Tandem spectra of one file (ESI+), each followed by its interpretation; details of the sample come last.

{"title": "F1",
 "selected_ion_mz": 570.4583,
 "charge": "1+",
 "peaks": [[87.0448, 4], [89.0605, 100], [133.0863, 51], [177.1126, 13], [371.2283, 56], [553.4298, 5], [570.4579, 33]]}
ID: Likely formula C29H60O9 ([M+NH4]+, ion C29H64NO9+). Estimated probability 0.96. tR 5.7 min.
Candidates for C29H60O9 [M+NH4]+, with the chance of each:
26% CCCCCCCCCCCC(C)OCCOCCOCCOCCOCCOCCOCCOCCO
14% CCCCCCCCCCCCCOCCOCCOCCOCCOCCOCCOCCOCCO
4% CCCCCCCCCCC(CC)OCCOCCOCCOCCOCCOCCOCCOCCO (in silico)
3% CCCCCCC(CCCCCC)OCCOCCOCCOCCOCCOCCOCCOCCO (in silico)
53% not listed
Peak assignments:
87.0448 = C4H7O2+
89.0605 = C4H9O2+
133.0863 = C6H13O3+
177.1126 = C8H17O4+
371.2283 = C16H35O9+ (C13H29N lost)
570.4579 = C29H64NO9+ (precursor)

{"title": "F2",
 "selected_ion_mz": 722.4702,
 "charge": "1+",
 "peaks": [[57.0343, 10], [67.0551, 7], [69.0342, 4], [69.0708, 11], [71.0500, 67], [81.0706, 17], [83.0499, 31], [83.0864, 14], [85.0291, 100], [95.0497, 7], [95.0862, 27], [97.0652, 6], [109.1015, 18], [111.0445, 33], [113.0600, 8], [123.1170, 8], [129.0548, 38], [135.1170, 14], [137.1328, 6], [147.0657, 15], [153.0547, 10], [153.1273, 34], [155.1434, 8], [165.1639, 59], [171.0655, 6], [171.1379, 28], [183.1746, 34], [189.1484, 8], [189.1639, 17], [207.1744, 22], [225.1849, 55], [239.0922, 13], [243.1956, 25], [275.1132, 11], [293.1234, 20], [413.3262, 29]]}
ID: Likely formula C36H64O13 ([M+NH4]+, ion C36H68NO13+). Estimated probability 1.00. tR 5.7 min.
Peak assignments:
57.0343 = C3H5O+
67.0551 = C5H7+
69.0342 = C4H5O+
69.0708 = C5H9+
71.0500 = C4H7O+
81.0706 = C6H9+
83.0499 = C5H7O+
83.0864 = C6H11+
85.0291 = C4H5O2+
95.0497 = C6H7O+
95.0862 = C7H11+
97.0652 = C6H9O+
109.1015 = C8H13+
111.0445 = C6H7O2+
113.0600 = C6H9O2+
123.1170 = C9H15+
129.0548 = C6H9O3+
135.1170 = C10H15+
137.1328 = C10H17+
147.0657 = C6H11O4+
153.0547 = C8H9O3+
153.1273 = C10H17O+
155.1434 = C10H19O+
165.1639 = C12H21+
171.0655 = C8H11O4+
171.1379 = C10H19O2+
183.1746 = C12H23O+
189.1484 = C10H21O3+
189.1639 = C14H21+
207.1744 = C14H23O+
225.1849 = C14H25O2+
239.0922 = C12H15O5+
243.1956 = C14H27O3+
275.1132 = C12H19O7+
293.1234 = C12H21O8+
413.3262 = C24H45O5+

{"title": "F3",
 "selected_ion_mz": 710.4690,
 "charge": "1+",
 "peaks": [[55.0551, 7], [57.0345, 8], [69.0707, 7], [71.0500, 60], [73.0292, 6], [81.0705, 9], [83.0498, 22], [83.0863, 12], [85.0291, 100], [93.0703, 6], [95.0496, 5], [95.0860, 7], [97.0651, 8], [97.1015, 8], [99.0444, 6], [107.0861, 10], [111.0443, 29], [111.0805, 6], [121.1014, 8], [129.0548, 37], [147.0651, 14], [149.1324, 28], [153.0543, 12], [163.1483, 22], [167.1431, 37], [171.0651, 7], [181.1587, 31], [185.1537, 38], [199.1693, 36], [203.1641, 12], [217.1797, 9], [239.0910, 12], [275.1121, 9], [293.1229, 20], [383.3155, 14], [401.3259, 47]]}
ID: Likely formula C35H64O13 ([M+NH4]+, ion C35H68NO13+). Estimated probability 1.00. tR 5.7 min.
Candidates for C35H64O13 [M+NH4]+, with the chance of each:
8% CCCCCCCCCC(CC(=O)O)OC(=O)CC(CCCCCCCC)OC1OC(C)C(O)C(O)C1OC1OC(C)C(O)C(O)C1O (in silico)
3% CCCCCCCCCC(CC(=O)OC(CCCCCCCC)CC(=O)O)OC1OC(C)C(O)C(O)C1OC1OC(C)C(O)C(O)C1O (in silico)
89% not listed
Peak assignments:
55.0551 = C4H7+
57.0345 = C3H5O+
69.0707 = C5H9+
71.0500 = C4H7O+
73.0292 = C3H5O2+
81.0705 = C6H9+
83.0498 = C5H7O+
83.0863 = C6H11+
85.0291 = C4H5O2+
93.0703 = C7H9+
95.0496 = C6H7O+
95.0860 = C7H11+
97.0651 = C6H9O+
97.1015 = C7H13+
99.0444 = C5H7O2+
107.0861 = C8H11+
111.0443 = C6H7O2+
111.0805 = C7H11O+
121.1014 = C9H13+
129.0548 = C6H9O3+
147.0651 = C6H11O4+
149.1324 = C11H17+
153.0543 = C8H9O3+
163.1483 = C12H19+
167.1431 = C11H19O+
171.0651 = C8H11O4+
181.1587 = C12H21O+
185.1537 = C11H21O2+
199.1693 = C12H23O2+
203.1641 = C11H23O3+
217.1797 = C12H25O3+
293.1229 = C12H21O8+
383.3155 = C23H43O4+
401.3259 = C23H45O5+

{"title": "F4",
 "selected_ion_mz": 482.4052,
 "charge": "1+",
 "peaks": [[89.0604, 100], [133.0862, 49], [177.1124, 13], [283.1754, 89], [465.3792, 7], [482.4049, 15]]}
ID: Likely formula C25H52O7 ([M+NH4]+, ion C25H56NO7+). Likely class: Organooxygen compounds. Estimated probability 0.93. tR 5.7 min.
Candidates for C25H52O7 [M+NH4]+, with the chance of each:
28% CCCCCCCCCCCCCOCCOCCOCCOCCOCCOCCO
6% CCCCCCCCCCCC(C)OCCOCCOCCOCCOCCOCCO (in silico)
66% not listed
Peak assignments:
283.1754 = C12H27O7+ (C13H29N lost)
465.3792 = C25H53O7+ (NH3 lost)
482.4049 = C25H56NO7+ (precursor)

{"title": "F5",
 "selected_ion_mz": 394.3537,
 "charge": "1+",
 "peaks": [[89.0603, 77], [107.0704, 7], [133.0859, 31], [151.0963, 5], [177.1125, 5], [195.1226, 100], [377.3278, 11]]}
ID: Likely formula C21H44O5 ([M+NH4]+, ion C21H48NO5+). Likely class: Organooxygen compounds. Estimated probability 0.98. tR 5.7 min.
Candidates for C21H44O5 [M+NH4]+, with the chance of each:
13% 2-[2-[2-(2-tridecoxyethoxy)ethoxy]ethoxy]ethanol, CCCCCCCCCCCCCOCCOCCOCCOCCO
6% 2-[2-[2-(2-tridecan-7-yloxyethoxy)ethoxy]ethoxy]ethanol, CCCCCCC(CCCCCC)OCCOCCOCCOCCO
4% CCCCCCCCCCCC(C)OCCOCCOCCOCCO (in silico)
77% not listed
Peak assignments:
107.0704 = C4H11O3+
151.0963 = C6H15O4+
195.1226 = C8H19O5+ (C13H29N lost)
377.3278 = C21H45O5+ (NH3 lost)

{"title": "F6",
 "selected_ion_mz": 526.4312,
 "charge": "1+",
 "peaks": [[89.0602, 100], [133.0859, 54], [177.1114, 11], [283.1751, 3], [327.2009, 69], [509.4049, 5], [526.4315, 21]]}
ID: Likely formula C27H56O8 ([M+NH4]+, ion C27H60NO8+). Estimated probability 0.99. tR 5.7 min.
Candidates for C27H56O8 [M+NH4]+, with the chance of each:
19% CCCCCCCCCCCCCOCCOCCOCCOCCOCCOCCOCCO
10% CCCCCCCCCCCC(C)OCCOCCOCCOCCOCCOCCOCCO (in silico)
71% not listed
Peak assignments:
509.4049 = C27H57O8+ (NH3 lost)
526.4315 = C27H60NO8+ (precursor)

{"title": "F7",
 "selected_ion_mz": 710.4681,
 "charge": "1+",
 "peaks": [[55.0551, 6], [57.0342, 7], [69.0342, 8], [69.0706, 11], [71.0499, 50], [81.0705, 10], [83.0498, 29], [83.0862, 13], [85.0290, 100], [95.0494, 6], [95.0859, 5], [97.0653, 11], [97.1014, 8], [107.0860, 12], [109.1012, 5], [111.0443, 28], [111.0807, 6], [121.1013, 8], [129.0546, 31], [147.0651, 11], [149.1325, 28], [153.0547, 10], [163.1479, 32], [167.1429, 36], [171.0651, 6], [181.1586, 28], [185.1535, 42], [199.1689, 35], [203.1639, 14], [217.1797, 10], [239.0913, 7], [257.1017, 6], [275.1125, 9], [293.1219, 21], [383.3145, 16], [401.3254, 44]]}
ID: Composition C35H68NO13+; not identified further. Estimated probability 1.00. tR 5.7 min.
Peak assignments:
55.0551 = C4H7+
57.0342 = C3H5O+
69.0342 = C4H5O+
69.0706 = C5H9+
71.0499 = C4H7O+
81.0705 = C6H9+
83.0498 = C5H7O+
83.0862 = C6H11+
85.0290 = C4H5O2+
95.0494 = C6H7O+
95.0859 = C7H11+
97.0653 = C6H9O+
97.1014 = C7H13+
107.0860 = C8H11+
109.1012 = C8H13+
111.0443 = C6H7O2+
111.0807 = C7H11O+
121.1013 = C9H13+
129.0546 = C6H9O3+
147.0651 = C6H11O4+
149.1325 = C11H17+
153.0547 = C8H9O3+
163.1479 = C12H19+
167.1429 = C11H19O+
171.0651 = C8H11O4+
181.1586 = C12H21O+
185.1535 = C11H21O2+
199.1689 = C12H23O2+
203.1639 = C11H23O3+
217.1797 = C12H25O3+
239.0913 = C12H15O5+
275.1125 = C12H19O7+
293.1219 = C22H15N+•

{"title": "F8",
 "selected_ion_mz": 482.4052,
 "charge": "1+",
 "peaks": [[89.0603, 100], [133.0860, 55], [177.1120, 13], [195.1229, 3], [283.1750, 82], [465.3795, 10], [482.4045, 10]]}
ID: Likely formula C25H52O7 ([M+NH4]+, ion C25H56NO7+). Likely class: Organooxygen compounds. Estimated probability 0.93. tR 5.7 min.
Candidates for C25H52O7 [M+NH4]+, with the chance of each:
28% CCCCCCCCCCCCCOCCOCCOCCOCCOCCOCCO
6% CCCCCCCCCCCC(C)OCCOCCOCCOCCOCCOCCO (in silico)
66% not listed
Peak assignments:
283.1750 = C12H27O7+ (C13H29N lost)
465.3795 = C25H53O7+ (NH3 lost)
482.4045 = C25H56NO7+ (precursor)

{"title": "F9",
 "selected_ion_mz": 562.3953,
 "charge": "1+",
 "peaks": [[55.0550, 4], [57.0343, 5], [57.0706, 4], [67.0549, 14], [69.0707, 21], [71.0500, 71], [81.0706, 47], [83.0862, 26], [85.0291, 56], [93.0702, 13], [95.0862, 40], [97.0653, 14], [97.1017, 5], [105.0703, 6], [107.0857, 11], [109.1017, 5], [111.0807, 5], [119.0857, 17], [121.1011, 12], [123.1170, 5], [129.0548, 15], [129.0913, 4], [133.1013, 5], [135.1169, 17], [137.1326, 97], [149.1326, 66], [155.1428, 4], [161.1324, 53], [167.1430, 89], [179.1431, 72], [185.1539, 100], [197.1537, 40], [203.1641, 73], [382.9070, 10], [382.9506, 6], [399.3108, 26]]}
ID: Likely formula C29H52O9 ([M+NH4]+, ion C29H56NO9+). Estimated probability 1.00. tR 5.8 min.
Peak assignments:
55.0550 = C4H7+
57.0343 = C3H5O+
67.0549 = C5H7+
69.0707 = C5H9+
71.0500 = C4H7O+
81.0706 = C6H9+
83.0862 = C6H11+
85.0291 = C4H5O2+
93.0702 = C7H9+
95.0862 = C7H11+
97.0653 = C6H9O+
97.1017 = C7H13+
105.0703 = C8H9+
107.0857 = C8H11+
109.1017 = C8H13+
111.0807 = C7H11O+
119.0857 = C9H11+
121.1011 = C9H13+
123.1170 = C9H15+
129.0548 = C6H9O3+
133.1013 = C10H13+
135.1169 = C10H15+
137.1326 = C10H17+
149.1326 = C11H17+
155.1428 = C10H19O+
161.1324 = C12H17+
167.1430 = C11H19O+
179.1431 = C12H19O+
185.1539 = C11H21O2+
197.1537 = C12H21O2+
203.1641 = C11H23O3+
399.3108 = C23H43O5+ (C6H13NO4 lost)

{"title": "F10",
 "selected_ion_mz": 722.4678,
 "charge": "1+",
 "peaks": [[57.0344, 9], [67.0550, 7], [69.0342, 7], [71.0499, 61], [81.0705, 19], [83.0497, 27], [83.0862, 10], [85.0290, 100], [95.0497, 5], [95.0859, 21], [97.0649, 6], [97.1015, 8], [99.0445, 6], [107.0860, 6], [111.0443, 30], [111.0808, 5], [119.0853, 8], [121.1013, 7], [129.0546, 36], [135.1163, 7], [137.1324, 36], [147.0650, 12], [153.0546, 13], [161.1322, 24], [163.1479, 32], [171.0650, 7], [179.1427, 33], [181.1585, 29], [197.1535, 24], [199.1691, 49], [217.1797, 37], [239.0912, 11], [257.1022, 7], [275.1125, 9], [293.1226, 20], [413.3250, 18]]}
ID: Likely formula C36H64O13 ([M+NH4]+, ion C36H68NO13+). Estimated probability 0.99. tR 5.8 min.
Peak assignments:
57.0344 = C3H5O+
67.0550 = C5H7+
69.0342 = C4H5O+
71.0499 = C4H7O+
81.0705 = C6H9+
83.0497 = C5H7O+
83.0862 = C6H11+
85.0290 = C4H5O2+
95.0497 = C6H7O+
95.0859 = C7H11+
97.0649 = C6H9O+
97.1015 = C7H13+
99.0445 = C5H7O2+
107.0860 = C8H11+
111.0443 = C6H7O2+
111.0808 = C7H11O+
119.0853 = C9H11+
121.1013 = C9H13+
129.0546 = C6H9O3+
135.1163 = C10H15+
137.1324 = C10H17+
147.0650 = C6H11O4+
153.0546 = C8H9O3+
161.1322 = C12H17+
163.1479 = C12H19+
171.0650 = C8H11O4+
179.1427 = C12H19O+
181.1585 = C12H21O+
197.1535 = C12H21O2+
199.1691 = C12H23O2+
217.1797 = C12H25O3+
239.0912 = C12H15O5+
257.1022 = C12H17O6+
275.1125 = C12H19O7+

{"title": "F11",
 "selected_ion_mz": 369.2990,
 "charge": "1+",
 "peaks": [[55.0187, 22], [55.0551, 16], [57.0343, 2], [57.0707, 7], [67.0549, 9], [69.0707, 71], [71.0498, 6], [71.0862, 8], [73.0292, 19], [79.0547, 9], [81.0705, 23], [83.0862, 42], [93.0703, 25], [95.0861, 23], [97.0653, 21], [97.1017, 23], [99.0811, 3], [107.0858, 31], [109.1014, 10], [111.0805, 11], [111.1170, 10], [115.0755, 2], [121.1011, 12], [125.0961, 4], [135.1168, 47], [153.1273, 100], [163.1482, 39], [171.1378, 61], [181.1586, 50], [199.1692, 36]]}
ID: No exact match. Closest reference: MG 16:1 ([M+H-H2O]+ 311.2581), shifted by +58.0419 (+C3H6O). That gives C22H41O4+. Treat the relationship as a lead only. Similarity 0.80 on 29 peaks. tR 5.8 min.
Peak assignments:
55.0551 = C4H7+
57.0343 = C3H5O+
57.0707 = C4H9+
67.0549 = C5H7+
69.0707 = C5H9+
71.0498 = C4H7O+
71.0862 = C5H11+
79.0547 = C6H7+
81.0705 = C6H9+
83.0862 = C6H11+
93.0703 = C7H9+
95.0861 = C7H11+
97.0653 = C6H9O+
97.1017 = C7H13+
99.0811 = C6H11O+
107.0858 = C8H11+
109.1014 = C8H13+
111.0805 = C7H11O+
111.1170 = C8H15+
115.0755 = C6H11O2+
121.1011 = C9H13+
125.0961 = C8H13O+
135.1168 = C10H15+
153.1273 = C10H17O+
163.1482 = C12H19+
171.1378 = C10H19O2+ (C12H22O2 lost)
181.1586 = C12H21O+ (C10H20O3 lost)
199.1692 = C12H23O2+ (C10H18O2 lost)

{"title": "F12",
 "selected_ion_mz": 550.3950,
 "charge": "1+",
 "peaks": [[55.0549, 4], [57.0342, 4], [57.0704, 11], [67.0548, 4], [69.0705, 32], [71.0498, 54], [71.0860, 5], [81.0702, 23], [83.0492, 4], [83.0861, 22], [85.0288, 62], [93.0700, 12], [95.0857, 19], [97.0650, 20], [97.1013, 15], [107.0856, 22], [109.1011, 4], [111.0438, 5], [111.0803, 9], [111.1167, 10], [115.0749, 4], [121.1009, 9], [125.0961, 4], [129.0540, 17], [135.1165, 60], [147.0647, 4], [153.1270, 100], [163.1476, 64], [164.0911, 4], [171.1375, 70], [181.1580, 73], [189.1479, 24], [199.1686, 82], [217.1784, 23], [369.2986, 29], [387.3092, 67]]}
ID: Composition C28H56NO9+; not identified further. This ion alone may not settle the call. Estimated probability 0.92. tR 5.8 min.
Peak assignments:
57.0342 = C3H5O+
57.0704 = C4H9+
69.0705 = C5H9+
71.0498 = C4H7O+
71.0860 = C5H11+
81.0702 = C6H9+
83.0861 = C6H11+
85.0288 = C4H5O2+
93.0700 = C7H9+
95.0857 = C7H11+
97.0650 = C6H9O+
97.1013 = C7H13+
107.0856 = C8H11+
109.1011 = C8H13+
111.0438 = C6H7O2+
111.0803 = C7H11O+
111.1167 = C8H15+
115.0749 = C6H11O2+
121.1009 = C9H13+
125.0961 = C8H13O+
129.0540 = C6H9O3+
135.1165 = C10H15+
147.0647 = C6H11O4+
153.1270 = C10H17O+
171.1375 = C10H19O2+

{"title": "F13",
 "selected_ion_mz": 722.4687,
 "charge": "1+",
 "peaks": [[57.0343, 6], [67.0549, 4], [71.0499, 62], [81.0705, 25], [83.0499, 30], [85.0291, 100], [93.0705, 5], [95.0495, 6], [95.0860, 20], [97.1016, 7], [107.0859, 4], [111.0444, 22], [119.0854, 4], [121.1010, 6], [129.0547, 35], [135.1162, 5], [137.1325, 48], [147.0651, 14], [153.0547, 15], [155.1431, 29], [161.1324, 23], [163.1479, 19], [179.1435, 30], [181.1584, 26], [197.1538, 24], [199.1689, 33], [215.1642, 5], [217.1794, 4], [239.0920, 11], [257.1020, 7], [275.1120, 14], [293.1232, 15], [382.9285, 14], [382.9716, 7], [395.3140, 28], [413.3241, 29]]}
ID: Likely formula C36H64O13 ([M+NH4]+, ion C36H68NO13+). Estimated probability 0.98. tR 5.9 min.
Peak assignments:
57.0343 = C3H5O+
67.0549 = C5H7+
71.0499 = C4H7O+
81.0705 = C6H9+
83.0499 = C5H7O+
85.0291 = C4H5O2+
93.0705 = C7H9+
95.0495 = C6H7O+
95.0860 = C7H11+
97.1016 = C7H13+
107.0859 = C8H11+
111.0444 = C6H7O2+
119.0854 = C9H11+
121.1010 = C9H13+
129.0547 = C6H9O3+
137.1325 = C10H17+
147.0651 = C6H11O4+
153.0547 = C8H9O3+
155.1431 = C10H19O+
161.1324 = C12H17+
163.1479 = C12H19+
179.1435 = C12H19O+
181.1584 = C12H21O+
197.1538 = C12H21O2+
199.1689 = C12H23O2+
215.1642 = C12H23O3+
239.0920 = C12H15O5+
257.1020 = C12H17O6+
293.1232 = C12H21O8+

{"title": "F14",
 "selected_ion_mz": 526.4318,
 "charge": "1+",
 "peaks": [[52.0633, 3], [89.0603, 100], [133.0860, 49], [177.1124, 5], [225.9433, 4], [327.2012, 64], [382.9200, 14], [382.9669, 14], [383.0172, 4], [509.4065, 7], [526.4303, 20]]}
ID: Likely formula C27H56O8 ([M+NH4]+, ion C27H60NO8+). Estimated probability 0.96. tR 5.9 min.
Candidates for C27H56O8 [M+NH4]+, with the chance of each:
19% CCCCCCCCCCCCCOCCOCCOCCOCCOCCOCCOCCO
10% CCCCCCCCCCCC(C)OCCOCCOCCOCCOCCOCCOCCO (in silico)
71% not listed
Peak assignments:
327.2012 = C14H31O8+ (C13H29N lost)
509.4065 = C27H57O8+ (NH3 lost)
526.4303 = C27H60NO8+ (precursor)

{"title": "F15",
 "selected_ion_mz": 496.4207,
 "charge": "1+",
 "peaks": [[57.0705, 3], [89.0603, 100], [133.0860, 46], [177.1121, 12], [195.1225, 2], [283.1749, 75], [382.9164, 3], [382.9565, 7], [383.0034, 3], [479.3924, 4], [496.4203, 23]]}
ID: Likely formula C26H54O7 ([M+NH4]+, ion C26H58NO7+). Likely class: Organooxygen compounds. Estimated probability 0.91. tR 6.0 min.
Candidates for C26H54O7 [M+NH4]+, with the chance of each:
30% 3,6,9,12,15,18-Hexaoxadotriacontan-1-ol, CCCCCCCCCCCCCCOCCOCCOCCOCCOCCOCCO
7% CCCCCCCCCCCCC(C)OCCOCCOCCOCCOCCOCCO (in silico)
63% not listed
Peak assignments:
283.1749 = C12H27O7+
496.4203 = C26H58NO7+ (precursor)

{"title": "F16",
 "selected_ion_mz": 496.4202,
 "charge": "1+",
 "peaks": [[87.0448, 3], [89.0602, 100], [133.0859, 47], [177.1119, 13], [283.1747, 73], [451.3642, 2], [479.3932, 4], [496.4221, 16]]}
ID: Likely formula C26H54O7 ([M+NH4]+, ion C26H58NO7+). Estimated probability 0.92. tR 6.1 min.
Candidates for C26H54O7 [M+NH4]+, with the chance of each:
30% 3,6,9,12,15,18-Hexaoxadotriacontan-1-ol, CCCCCCCCCCCCCCOCCOCCOCCOCCOCCOCCO
7% CCCCCCCCCCCCC(C)OCCOCCOCCOCCOCCOCCO (in silico)
63% not listed

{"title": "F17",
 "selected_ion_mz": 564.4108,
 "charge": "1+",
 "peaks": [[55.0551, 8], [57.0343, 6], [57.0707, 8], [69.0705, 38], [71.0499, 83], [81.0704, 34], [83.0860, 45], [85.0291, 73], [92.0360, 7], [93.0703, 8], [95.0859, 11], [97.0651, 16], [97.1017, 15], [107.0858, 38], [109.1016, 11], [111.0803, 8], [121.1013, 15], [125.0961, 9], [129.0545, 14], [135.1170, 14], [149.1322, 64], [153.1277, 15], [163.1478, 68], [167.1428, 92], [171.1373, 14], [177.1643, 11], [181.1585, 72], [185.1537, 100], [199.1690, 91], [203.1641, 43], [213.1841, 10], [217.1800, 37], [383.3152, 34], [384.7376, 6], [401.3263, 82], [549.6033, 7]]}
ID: Likely formula C29H54O9 ([M+NH4]+, ion C29H58NO9+). Likely class: Fatty Acyls. Estimated probability 1.00. tR 6.1 min.
Candidates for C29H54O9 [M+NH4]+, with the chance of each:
7% CCCCCCCCCC(CC(=O)OC(CCCCCCCC)CC(=O)O)OC1OC(C)C(O)C(O)C1O (in silico)
6% CCCCCCCCCC(CC(=O)O)OC(=O)CC(CCCCCCCC)OC1OC(C)C(O)C(O)C1O (in silico)
87% not listed
Peak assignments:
55.0551 = C4H7+
57.0343 = C3H5O+
57.0707 = C4H9+
69.0705 = C5H9+
71.0499 = C4H7O+
81.0704 = C6H9+
83.0860 = C6H11+
85.0291 = C4H5O2+
93.0703 = C7H9+
95.0859 = C7H11+
97.0651 = C6H9O+
97.1017 = C7H13+
107.0858 = C8H11+
109.1016 = C8H13+
111.0803 = C7H11O+
121.1013 = C9H13+
125.0961 = C8H13O+
129.0545 = C6H9O3+
135.1170 = C10H15+
149.1322 = C11H17+
153.1277 = C10H17O+
163.1478 = C12H19+
167.1428 = C11H19O+
177.1643 = C13H21+
181.1585 = C12H21O+
185.1537 = C11H21O2+
199.1690 = C12H23O2+
203.1641 = C11H23O3+
217.1800 = C12H25O3+
383.3152 = C23H43O4+ (C6H15NO5 lost)
401.3263 = C23H45O5+ (C6H13NO4 lost)

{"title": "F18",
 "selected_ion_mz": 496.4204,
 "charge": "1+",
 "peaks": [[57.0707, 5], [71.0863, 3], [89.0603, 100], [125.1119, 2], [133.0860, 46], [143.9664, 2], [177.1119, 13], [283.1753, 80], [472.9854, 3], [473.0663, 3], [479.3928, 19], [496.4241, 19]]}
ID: Likely formula C26H54O7 ([M+NH4]+, ion C26H58NO7+). Estimated probability 0.90. tR 6.1 min.
Candidates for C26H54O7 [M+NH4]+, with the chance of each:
30% 3,6,9,12,15,18-Hexaoxadotriacontan-1-ol, CCCCCCCCCCCCCCOCCOCCOCCOCCOCCOCCO
7% CCCCCCCCCCCCC(C)OCCOCCOCCOCCOCCOCCO (in silico)
63% not listed
Peak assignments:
57.0707 = C4H9+
283.1753 = C12H27O7+
496.4241 = C26H58NO7+ (precursor)

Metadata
Sample origin: Pseudomonas aeruginosa
Acquired on: Q Exactive Focus
Preparation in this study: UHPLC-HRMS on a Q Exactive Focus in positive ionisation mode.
Run details: genotype: M1 mutant; strain: PA14; method: UHPLC-HRMS Q Exactive Focus positive mode
Project: PA M1 PA14 dataset workshop material
